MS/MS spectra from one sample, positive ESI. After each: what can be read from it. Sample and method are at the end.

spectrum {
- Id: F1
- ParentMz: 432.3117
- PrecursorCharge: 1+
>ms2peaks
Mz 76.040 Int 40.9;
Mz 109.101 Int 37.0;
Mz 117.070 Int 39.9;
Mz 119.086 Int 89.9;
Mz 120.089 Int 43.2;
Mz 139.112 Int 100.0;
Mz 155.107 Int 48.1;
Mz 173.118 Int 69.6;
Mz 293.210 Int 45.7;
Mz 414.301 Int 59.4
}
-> Ion formula C26H42NO4+; adduct and structure open. Class: Steroids and steroid derivatives. Estimated probability 0.99. It comes off at 576 s.
Peaks: 76.040 C2H6NO2+; 109.101 C8H13+; 117.070 C9H9+; 119.086 C9H11+; 139.112 C9H15O+; 155.107 C9H15O2+; 173.118 C9H17O3+; 414.301 C26H40NO3+ (loss of H2O)

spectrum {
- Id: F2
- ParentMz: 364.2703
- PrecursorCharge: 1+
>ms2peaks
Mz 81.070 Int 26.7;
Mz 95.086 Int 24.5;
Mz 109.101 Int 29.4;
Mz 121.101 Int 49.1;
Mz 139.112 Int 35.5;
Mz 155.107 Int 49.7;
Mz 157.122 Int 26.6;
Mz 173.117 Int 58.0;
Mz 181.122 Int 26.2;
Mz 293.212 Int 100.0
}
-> Likely formula C18H34O6 ([M+NH4]+, ion C18H38NO6+). Estimated probability 0.99. It comes off at 563 s.
Peaks: 81.070 C6H9+; 95.086 C7H11+; 109.101 C8H13+; 121.101 C9H13+; 139.112 C9H15O+; 155.107 C9H15O2+; 157.122 C9H17O2+; 173.117 C9H17O3+; 181.122 C11H17O2+; 293.212 C18H29O3+ (loss of H9NO3)

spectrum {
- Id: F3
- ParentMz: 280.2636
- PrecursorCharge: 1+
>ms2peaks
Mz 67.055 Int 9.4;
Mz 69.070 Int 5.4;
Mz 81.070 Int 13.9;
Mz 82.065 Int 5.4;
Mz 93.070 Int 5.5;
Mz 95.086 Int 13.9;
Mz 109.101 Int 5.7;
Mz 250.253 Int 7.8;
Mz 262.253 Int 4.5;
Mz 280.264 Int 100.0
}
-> Ion formula C18H34NO+; adduct and structure open. Estimated probability 0.99. It comes off at 580 s.
Peaks: 67.055 C5H7+; 69.070 C5H9+; 81.070 C6H9+; 82.065 C5H8N+; 93.070 C7H9+; 95.086 C7H11+; 109.101 C8H13+; 250.253 C17H32N+ (loss of CH2O); 262.253 C18H32N+ (loss of H2O); 280.264 precursor

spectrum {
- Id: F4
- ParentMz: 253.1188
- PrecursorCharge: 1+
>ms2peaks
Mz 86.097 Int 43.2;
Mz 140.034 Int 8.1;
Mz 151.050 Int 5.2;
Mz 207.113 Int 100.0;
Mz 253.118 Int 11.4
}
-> Likely formula C12H16N2O4 ([M+H]+, ion C12H17N2O4+). Estimated probability 1.00. It comes off at 592 s.
Peaks: 86.097 C5H12N+; 140.034 C6H6NO3+; 151.050 C7H7N2O2+; 207.113 C11H15N2O2+ (loss of CH2O2); 253.118 precursor
Chance of each structure for C12H16N2O4 [M+H]+: CCC(C)C(NC(=O)c1ncccc1O)C(=O)O: 0.16; other: 0.84

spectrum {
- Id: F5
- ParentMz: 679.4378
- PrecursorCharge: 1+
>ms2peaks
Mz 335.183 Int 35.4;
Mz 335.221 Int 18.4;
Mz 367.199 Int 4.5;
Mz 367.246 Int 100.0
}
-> Unassigned. It comes off at 633 s.

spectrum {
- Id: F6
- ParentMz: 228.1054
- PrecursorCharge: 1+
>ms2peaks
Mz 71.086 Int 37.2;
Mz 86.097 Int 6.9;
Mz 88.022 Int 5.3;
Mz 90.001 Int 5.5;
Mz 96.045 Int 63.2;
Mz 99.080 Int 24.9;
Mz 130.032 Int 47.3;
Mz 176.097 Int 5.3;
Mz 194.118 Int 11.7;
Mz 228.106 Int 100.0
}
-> Ion formula C11H18NO2S+; adduct and structure open. Estimated probability 0.97. It comes off at 566 s.
Peaks: 71.086 C5H11+; 86.097 C5H12N+; 88.022 C3H6NS+; 90.001 C2H4NOS+; 96.045 C5H6NO+; 99.080 C6H11O+; 130.032 C5H8NOS+ (loss of C6H10O); 194.118 C11H16NO2+ (loss of H2S); 228.106 precursor

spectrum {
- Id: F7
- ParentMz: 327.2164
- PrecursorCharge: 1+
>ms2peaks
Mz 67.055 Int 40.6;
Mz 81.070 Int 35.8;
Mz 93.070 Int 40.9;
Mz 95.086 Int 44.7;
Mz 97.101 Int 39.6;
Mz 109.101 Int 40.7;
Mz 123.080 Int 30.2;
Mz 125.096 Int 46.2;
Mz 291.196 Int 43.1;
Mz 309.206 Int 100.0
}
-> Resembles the [M+H-2H2O]+ spectrum of FA 18:2;O3 (m/z 293.2111); the precursor differs by +H2O2. Ion formula C18H31O5+. Likely change: two hydroxyls across a double bond. The link is tentative. It comes off at 617 s.
Peaks: 67.055 C5H7+; 81.070 C6H9+; 93.070 C7H9+; 95.086 C7H11+; 97.101 C7H13+; 109.101 C8H13+; 123.080 C8H11O+; 125.096 C8H13O+; 291.196 C18H27O3+ (loss of 2 H2O); 309.206 C18H29O4+ (loss of H2O)

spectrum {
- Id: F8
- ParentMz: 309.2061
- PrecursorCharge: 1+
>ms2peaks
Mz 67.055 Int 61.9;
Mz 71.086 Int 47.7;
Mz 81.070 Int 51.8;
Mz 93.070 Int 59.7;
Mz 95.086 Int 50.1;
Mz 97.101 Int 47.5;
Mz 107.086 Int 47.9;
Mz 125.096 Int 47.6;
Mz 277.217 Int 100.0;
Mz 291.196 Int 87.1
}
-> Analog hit: FA 18:3;O | [M+H]+ | delta +13.9793 | +O -H2. Likely C18H28O4, observed as [M+H]+. Most simply CH2 oxidized to a carbonyl, position undetermined. The scaffold is a hypothesis. It comes off at 632 s.
Peaks: 67.055 C5H7+; 71.086 C5H11+; 81.070 C6H9+; 93.070 C7H9+; 95.086 C7H11+; 97.101 C7H13+; 107.086 C8H11+; 125.096 C8H13O+; 291.196 C18H27O3+ (loss of H2O)

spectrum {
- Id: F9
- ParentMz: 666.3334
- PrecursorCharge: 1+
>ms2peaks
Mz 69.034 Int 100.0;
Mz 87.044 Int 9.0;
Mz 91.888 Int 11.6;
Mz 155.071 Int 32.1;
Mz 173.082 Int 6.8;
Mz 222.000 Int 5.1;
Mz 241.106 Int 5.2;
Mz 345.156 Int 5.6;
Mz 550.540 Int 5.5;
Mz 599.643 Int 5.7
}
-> Likely formula C30H48O15 ([M+NH4]+, ion C30H52NO15+). Estimated probability 0.93. It comes off at 628 s.
Peaks: 69.034 C4H5O+; 87.044 C4H7O2+; 155.071 C8H11O3+; 173.082 C8H13O4+
Chance of each structure for C30H48O15 [M+NH4]+: CCOC(=O)CC(C)OC(=O)CC(C)OC(=O)CC(C)OC(=O)CC(C)OC(=O)CC(C)OC(=O)CC(C)OC(=O)CC(C)O (in silico): 0.17; other: 0.83

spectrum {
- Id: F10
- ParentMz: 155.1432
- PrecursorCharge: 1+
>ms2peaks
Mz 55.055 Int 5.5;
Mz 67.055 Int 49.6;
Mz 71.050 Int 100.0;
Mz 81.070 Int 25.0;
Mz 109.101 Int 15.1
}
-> Ion formula C10H19O+; adduct and structure open. Estimated probability 1.00. It comes off at 632 s.
Peaks: 55.055 C4H7+; 67.055 C5H7+ (loss of C5H12O); 71.050 C4H7O+ (loss of C6H12); 81.070 C6H9+ (loss of C4H10O); 109.101 C8H13+ (loss of C2H6O)

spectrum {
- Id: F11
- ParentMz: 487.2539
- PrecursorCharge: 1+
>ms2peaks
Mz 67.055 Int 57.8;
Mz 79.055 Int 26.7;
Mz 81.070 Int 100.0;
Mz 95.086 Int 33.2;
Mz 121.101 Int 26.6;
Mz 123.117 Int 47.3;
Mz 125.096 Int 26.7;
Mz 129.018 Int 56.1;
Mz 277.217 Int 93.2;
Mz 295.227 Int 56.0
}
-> Ion formula C24H39O10+; adduct and structure open. Estimated probability 0.92. It comes off at 575 s.
Peaks: 67.055 C5H7+; 79.055 C6H7+; 81.070 C6H9+; 95.086 C7H11+; 121.101 C9H13+; 123.117 C9H15+; 125.096 C8H13O+; 129.018 C5H5O4+; 277.217 C18H29O2+; 295.227 C18H31O3+

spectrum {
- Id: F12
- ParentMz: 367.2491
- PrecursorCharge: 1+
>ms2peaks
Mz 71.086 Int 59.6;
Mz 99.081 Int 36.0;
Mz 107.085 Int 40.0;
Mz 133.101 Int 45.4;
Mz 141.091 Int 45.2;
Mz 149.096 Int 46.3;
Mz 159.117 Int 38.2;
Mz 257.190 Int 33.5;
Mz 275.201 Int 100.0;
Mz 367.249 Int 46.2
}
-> Ion formula C21H35O5+; adduct and structure open. Estimated probability 1.00. It comes off at 565 s.
Peaks: 71.086 C5H11+; 99.081 C6H11O+; 107.085 C8H11+; 133.101 C10H13+; 141.091 C8H13O2+; 149.096 C10H13O+; 159.117 C12H15+; 257.190 C18H25O+; 275.201 C18H27O2+ (loss of C3H8O3); 367.249 precursor

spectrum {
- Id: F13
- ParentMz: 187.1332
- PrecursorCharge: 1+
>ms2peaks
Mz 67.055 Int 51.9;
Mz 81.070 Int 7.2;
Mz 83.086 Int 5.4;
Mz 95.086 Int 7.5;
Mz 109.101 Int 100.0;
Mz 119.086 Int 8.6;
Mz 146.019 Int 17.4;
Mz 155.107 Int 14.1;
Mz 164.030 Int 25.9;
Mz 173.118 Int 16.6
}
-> Likely formula C10H18O3 ([M+H]+, ion C10H19O3+). Estimated probability 0.97. It comes off at 640 s.
Peaks: 67.055 C5H7+; 81.070 C6H9+; 83.086 C6H11+; 95.086 C7H11+ (loss of C3H8O3); 109.101 C8H13+ (loss of C2H6O3); 119.086 C9H11+ (loss of CH8O3); 155.107 C9H15O2+ (loss of CH4O); 173.118 C9H17O3+ (loss of CH2)
Chance of each structure for C10H18O3 [M+H]+: Methyl 9-oxononanoate, COC(=O)CCCCCCCC=O: 0.33; other: 0.67

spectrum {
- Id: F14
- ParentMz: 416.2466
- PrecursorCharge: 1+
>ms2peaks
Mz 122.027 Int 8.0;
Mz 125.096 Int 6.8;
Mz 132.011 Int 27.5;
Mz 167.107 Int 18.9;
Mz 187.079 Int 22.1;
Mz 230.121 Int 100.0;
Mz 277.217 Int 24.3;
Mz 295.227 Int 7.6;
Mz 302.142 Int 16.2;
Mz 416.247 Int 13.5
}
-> Likely formula C21H37NO5S ([M+H]+, ion C21H38NO5S+). Estimated probability 0.79. It comes off at 553 s.
Peaks: 122.027 C3H8NO2S+; 125.096 C8H13O+; 132.011 C4H6NO2S+; 167.107 C10H15O2+; 187.079 C9H15O2S+; 230.121 C11H20NO2S+; 277.217 C18H29O2+; 295.227 C18H31O3+; 302.142 C14H24NO4S+; 416.247 precursor
Chance of each structure for C21H37NO5S [M+H]+: CCCCCC=CC(CC(=O)CCCCCCCC(=O)O)SCC(N)C(=O)O (in silico): 0.07; CCCCCC=CCC(O)C(CC=CCCCCC(=O)O)SCC(N)C(=O)O (in silico): 0.03; other: 0.90

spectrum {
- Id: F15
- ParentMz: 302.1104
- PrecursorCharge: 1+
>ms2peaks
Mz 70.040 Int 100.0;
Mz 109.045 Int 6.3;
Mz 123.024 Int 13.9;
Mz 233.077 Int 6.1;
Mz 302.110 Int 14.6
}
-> [M+H]+, C16H13F2N3O, c1cc(F)ccc1C(O)(Cn1cncn1)c1ccccc1F, flutriafol [level 2]. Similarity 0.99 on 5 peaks. It comes off at 568 s.
Peaks: 109.045 C7H6F+ fluorobenzyl; 123.024 C7H4FO+; 233.077 C14H11F2O+ (*CC(O)(c1ccc(F)cc1)c1ccccc1F); 302.110 precursor

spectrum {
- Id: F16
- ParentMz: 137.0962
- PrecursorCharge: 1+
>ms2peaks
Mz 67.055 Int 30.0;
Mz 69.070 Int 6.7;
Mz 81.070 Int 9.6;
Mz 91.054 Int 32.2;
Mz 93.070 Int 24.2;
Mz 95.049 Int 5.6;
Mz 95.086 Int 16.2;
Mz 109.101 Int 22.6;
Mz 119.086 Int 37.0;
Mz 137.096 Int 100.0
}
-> Ion formula C9H13O+; adduct and structure open. Estimated probability 1.00. It comes off at 583 s.
Peaks: 67.055 C5H7+ (loss of C4H6O); 69.070 C5H9+ (loss of C4H4O); 81.070 C6H9+ (loss of C3H4O); 91.054 C7H7+ (loss of C2H6O); 93.070 C7H9+ (loss of C2H4O); 95.049 C6H7O+ (loss of C3H6); 95.086 C7H11+ (loss of C2H2O); 109.101 C8H13+ (loss of CO); 119.086 C9H11+ (loss of H2O); 137.096 precursor

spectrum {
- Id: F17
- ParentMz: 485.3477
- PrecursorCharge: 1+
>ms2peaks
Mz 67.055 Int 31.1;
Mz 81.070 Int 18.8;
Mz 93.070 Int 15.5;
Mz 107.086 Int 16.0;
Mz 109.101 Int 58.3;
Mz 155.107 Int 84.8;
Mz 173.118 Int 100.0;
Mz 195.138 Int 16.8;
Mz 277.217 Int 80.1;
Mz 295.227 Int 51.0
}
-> Best formula C27H48O7 as [M+H]+; not identified further. It comes off at 554 s.
Peaks: 67.055 C5H7+; 81.070 C6H9+; 93.070 C7H9+; 107.086 C8H11+; 109.101 C8H13+; 155.107 C9H15O2+; 173.118 C9H17O3+; 195.138 C12H19O2+; 277.217 C18H29O2+; 295.227 C18H31O3+

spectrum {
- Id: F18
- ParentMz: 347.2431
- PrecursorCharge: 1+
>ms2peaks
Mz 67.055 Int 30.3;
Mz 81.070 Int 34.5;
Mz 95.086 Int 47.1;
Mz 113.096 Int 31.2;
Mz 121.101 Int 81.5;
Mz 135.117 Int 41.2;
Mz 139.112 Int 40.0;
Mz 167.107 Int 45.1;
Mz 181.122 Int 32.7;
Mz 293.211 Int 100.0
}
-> Likely formula C18H34O6 ([M+H]+, ion C18H35O6+). Estimated probability 0.97. It comes off at 561 s.
Peaks: 67.055 C5H7+; 81.070 C6H9+; 95.086 C7H11+; 113.096 C7H13O+; 121.101 C9H13+; 135.117 C10H15+; 139.112 C9H15O+; 167.107 C10H15O2+; 181.122 C11H17O2+; 293.211 C18H29O3+ (loss of 3 H2O)

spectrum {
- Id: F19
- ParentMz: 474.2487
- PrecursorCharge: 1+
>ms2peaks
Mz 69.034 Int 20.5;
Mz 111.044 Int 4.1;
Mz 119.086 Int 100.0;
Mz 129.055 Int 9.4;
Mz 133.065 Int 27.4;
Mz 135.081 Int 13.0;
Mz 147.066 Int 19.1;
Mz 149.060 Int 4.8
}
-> Unknown. It comes off at 626 s.

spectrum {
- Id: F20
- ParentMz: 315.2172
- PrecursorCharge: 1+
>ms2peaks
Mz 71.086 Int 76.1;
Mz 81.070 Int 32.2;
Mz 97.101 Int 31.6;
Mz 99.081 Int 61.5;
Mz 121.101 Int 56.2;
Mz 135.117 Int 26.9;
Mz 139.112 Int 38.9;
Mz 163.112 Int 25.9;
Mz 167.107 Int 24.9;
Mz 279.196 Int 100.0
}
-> Likely formula C17H30O5 ([M+H]+, ion C17H31O5+). Estimated probability 0.82. It comes off at 629 s.
Peaks: 71.086 C5H11+; 81.070 C6H9+; 97.101 C7H13+; 99.081 C6H11O+; 121.101 C9H13+; 135.117 C10H15+; 139.112 C9H15O+; 163.112 C11H15O+; 167.107 C10H15O2+; 279.196 C17H27O3+ (loss of 2 H2O)

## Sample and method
Organism or sample type: Bacteroides thetaiotaomicron
Instrument: Q Exactive
Study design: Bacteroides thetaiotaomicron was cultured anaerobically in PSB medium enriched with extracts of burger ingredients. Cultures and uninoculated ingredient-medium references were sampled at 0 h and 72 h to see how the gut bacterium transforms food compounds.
This injection: extract: C18 SPE, methanol-water (1:1); method: C18 reverse phase, positive mode, Q Exactive; treatment: Tomato extract; time: 72 h; strain: VPI-5482; medium: PSB
Data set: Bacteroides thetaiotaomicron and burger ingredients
Keywords: anaerobic bacteria, human gut microbiome, food ingredients, burger
Accession: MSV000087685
